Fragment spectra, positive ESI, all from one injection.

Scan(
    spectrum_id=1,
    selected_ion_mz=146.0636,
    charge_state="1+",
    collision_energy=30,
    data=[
    (55.0546, 84.8, "C4H7+"),
    (61.0110, 64.5, "C2H5S+"),
    (65.0058, 30.1, "CH5OS+"),
    (75.0263, 24.7, "C3H7S+"),
    (81.0336, 13.1, "C5H5O+"),
    (82.0653, 64.2, "C5H8N+"),
    (87.0264, 57.3, "C4H7S+"),
    (98.0602, 57.3, "C5H8NO+"),
    (101.0421, 73.6, "C5H9S+"),
    (146.0630, 100.0, "C6H12NOS+ precursor")
]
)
Ion formula C6H12NOS+; adduct and structure open. Likely class: Sulfoxides. RT = 5.1 min

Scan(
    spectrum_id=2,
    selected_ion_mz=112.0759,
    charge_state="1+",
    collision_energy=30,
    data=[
    (70.0653, 100.0, "C4H8N+"),
    (95.0605, 1.1),
    (112.0766, 1.6, "C6H10NO+ precursor")
]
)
Ion formula C6H10NO+; adduct and structure open. Possibly formed in the source. RT = 5.1 min

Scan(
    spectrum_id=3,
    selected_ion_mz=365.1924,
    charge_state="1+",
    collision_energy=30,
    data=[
    (70.0653, 6.9, "C4H8N+"),
    (112.0758, 32.6, "C6H10NO+"),
    (116.0708, 3.5),
    (140.0707, 9.0, "C7H10NO2+"),
    (158.0813, 100.0, "C7H12NO3+"),
    (213.8932, 1.0),
    (320.1337, 2.9)
]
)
Tentative composition C15H29N2O8+. Likely class: Carboxylic acids and derivatives. RT = 5.1 min

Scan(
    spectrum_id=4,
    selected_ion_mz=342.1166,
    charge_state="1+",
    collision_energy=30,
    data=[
    (180.0632, 100.0, "C7H11NNaO3+"),
    (342.1162, 38.4, "C13H21NNaO8+ precursor")
]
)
Likely formula C13H21NO8 ([M+Na]+, ion C13H21NNaO8+). Likely class: Carboxylic acids and derivatives. Another ion of the same compound would help confirm this. RT = 5.1 min

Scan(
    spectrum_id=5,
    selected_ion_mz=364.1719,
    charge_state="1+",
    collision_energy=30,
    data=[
    (70.0654, 6.8, "C4H8N+"),
    (112.0759, 27.9, "C6H10NO+"),
    (140.0709, 6.7, "C7H10NO2+"),
    (158.0814, 100.0, "C7H12NO3+"),
    (190.2351, 1.4),
    (364.1715, 5.7, "C14H26N3O8+ precursor")
]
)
Formula only (level 4): C14H25N3O8, [M+H]+. RT = 5.1 min

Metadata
Sample origin: Arabidopsis thaliana
Mass spectrometer: Thermo Q Exactive HF hybrid Orbitrap
Method: HILIC amide, positive mode
Material: plant tissue
Project: Arabidopsis Nit1 knockout metabolomics
Accession: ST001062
